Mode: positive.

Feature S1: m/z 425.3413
57.0702; 23 = C4H9+ | 69.0700; 100 = C5H9+ | 81.0700; 20 = C6H9+ | 83.0855; 34 = C6H11+ | 85.0648; 24 = C5H9O+ | 95.0855; 18 = C7H11+ | 107.0857; 11 = C8H11+ | 109.1013; 13 = C8H13+ | 121.1009; 10 = C9H13+ | 145.1013; 12 = C11H13+ | 171.1169; 11 = C13H15+ | 183.1170; 10 = C14H15+ | 185.1326; 11 = C14H17+ | 195.1170; 9 = C15H15+ | 197.1321; 13 = C15H17+ | 199.1479; 10 = C15H19+ | 209.1328; 10 = C16H17+ | 211.1481; 9 = C16H19+ | 227.1436; 12 = C16H19O+ | 235.1485; 15 | 239.1801; 16 = C18H23+ | 249.1640; 18 | 253.1579; 11 = C18H21O+ | 267.1741; 22 = C19H23O+ | 281.1895; 10 = C20H25O+ | 291.2113; 14 | 301.2146; 10 | 305.2265; 9 | 309.2200; 11 | 337.2896; 25 = C25H37+ | 365.3202; 11 = C27H41+ | 375.3047; 22 = C28H39+ | 380.3882; 12 | 393.3155; 33 = C28H41O+ | 407.3326; 19 | 425.3434; 60 = precursor
Result: Ion formula C29H45O2+; adduct and structure open. Confidence 0.99. Eluted at 10.9 min.

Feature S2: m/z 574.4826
55.0546; 7 = C4H7+ | 57.0703; 6 = C4H9+ | 67.0544; 62 = C5H7+ | 69.0701; 16 = C5H9+ | 70.0098; 6 | 71.0857; 6 = C5H11+ | 81.0700; 100 = C6H9+ | 83.0856; 14 = C6H11+ | 91.0543; 5 = C7H7+ | 93.0700; 9 = C7H9+ | 95.0856; 93 = C7H11+ | 97.1012; 10 = C7H13+ | 105.0699; 6 = C8H9+ | 107.0856; 13 = C8H11+ | 109.1013; 62 = C8H13+ | 119.0855; 9 = C9H11+ | 121.1013; 15 = C9H13+ | 123.1168; 55 = C9H15+ | 131.0857; 8 = C10H11+ | 133.1010; 7 = C10H13+ | 135.1169; 11 = C10H15+ | 137.1326; 21 = C10H17+ | 147.1166; 8 = C11H15+ | 149.1324; 8 = C11H17+ | 151.1485; 7 = C11H19+ | 159.1170; 7 = C12H15+ | 161.1326; 8 = C12H17+ | 163.1485; 6 = C12H19+ | 173.1326; 8 = C13H17+ | 187.1486; 8 = C14H19+ | 209.1522; 6 | 223.1687; 6 = C14H23O2+ | 243.2108; 6 = C18H27+ | 261.2216; 11 = C18H29O+ | 276.2691; 10 = C19H34N+ | 279.2319; 56 = C18H31O2+
Result: Ion formula C36H64NO4+; adduct and structure open. Confidence 0.97. Eluted at 10.9 min.

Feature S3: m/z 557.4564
55.0547; 6 = C4H7+ | 67.0544; 69 = C5H7+ | 69.0701; 10 = C5H9+ | 79.0543; 6 = C6H7+ | 81.0700; 100 = C6H9+ | 83.0856; 9 = C6H11+ | 93.0700; 12 = C7H9+ | 95.0856; 85 = C7H11+ | 97.1012; 7 = C7H13+ | 105.0700; 8 = C8H9+ | 107.0855; 9 = C8H11+ | 109.1013; 63 = C8H13+ | 119.0857; 8 = C9H11+ | 121.1012; 14 = C9H13+ | 123.1169; 44 = C9H15+ | 131.0854; 7 = C10H11+ | 133.1013; 8 = C10H13+ | 135.1168; 12 = C10H15+ | 137.1327; 19 = C10H17+ | 145.1012; 7 = C11H13+ | 147.1169; 9 = C11H15+ | 149.1325; 8 = C11H17+ | 151.1483; 6 = C11H19+ | 159.1168; 7 = C12H15+ | 161.1331; 6 = C12H17+ | 173.1324; 9 = C13H17+ | 187.1479; 7 = C14H19+ | 209.1542; 5 = C13H21O2+ | 223.1692; 4 = C14H23O2+ | 243.2112; 4 = C18H27+ | 261.2221; 7 = C18H29O+ | 279.2321; 32 = C18H31O2+ | 557.4565; 24 = precursor
Result: Ion formula C36H61O4+; adduct and structure open. Class: Fatty Acyls. Confidence 1.00. Eluted at 10.9 min.

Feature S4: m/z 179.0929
56.0135; 17 = C2H2NO+ | 58.0655; 5 = C3H8N+ | 83.0604; 4 = C4H7N2+ | 95.0605; 14 = C5H7N2+ | 96.0558; 8 = C4H6N3+ | 97.0398; 21 = C4H5N2O+ | 97.0762; 7 = C5H9N2+ | 110.0714; 10 = C5H8N3+ | 111.0918; 5 = C6H11N2+ | 112.0870; 5 = C5H10N3+ | 119.0493; 8 | 120.0444; 18 = C7H6NO+ | 121.0760; 4 = C7H9N2+ | 122.0716; 4 = C6H8N3+ | 124.0393; 5 | 136.0871; 12 = C7H10N3+ | 137.0824; 100 = C6H9N4+ | 138.0551; 9 | 138.0662; 9 = C6H8N3O+ | 138.0914; 4 | 138.1023; 19 | 161.0824; 6 = C8H9N4+ | 162.1027; 9 | 179.0932; 41 = precursor
Result: Ion formula C8H11N4O+; adduct and structure open. Confidence 0.97. Eluted at 10.9 min.

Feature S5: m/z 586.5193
62.0603; 35 = C2H8NO+ | 95.0856; 4 = C7H11+ | 306.2792; 100 = C20H36NO+ | 307.2844; 11 | 324.2898; 20 = C20H38NO2+ | 586.5236; 5 = precursor
Result: Ion C38H68NO3+, likely [M+H]+ of C38H67NO3; structure open. Class: Fatty Acyls. Confidence 0.92. Eluted at 11.0 min.
Structure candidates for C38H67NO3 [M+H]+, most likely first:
CCCCCC=CCC=CCCCCCCCC(=O)NCCOC(=O)CCCCCCCC=CCC=CCCCCC (in silico): 0.17
CCCCCC=CCC=CCCCCCCCC(=O)N(CCO)C(=O)CCCCCCCC=CCC=CCCCCC: 0.14
other: 0.69

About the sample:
Sample origin: Alternaria
MS platform: Q Exactive
Method: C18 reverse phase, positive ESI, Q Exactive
Extract: ethyl acetate
Time: 3 weeks
Material: fungal culture extract
Title: Chemical and Genetic Fungal Diversity
Tags: LCMS, ALTERNARIA
MassIVE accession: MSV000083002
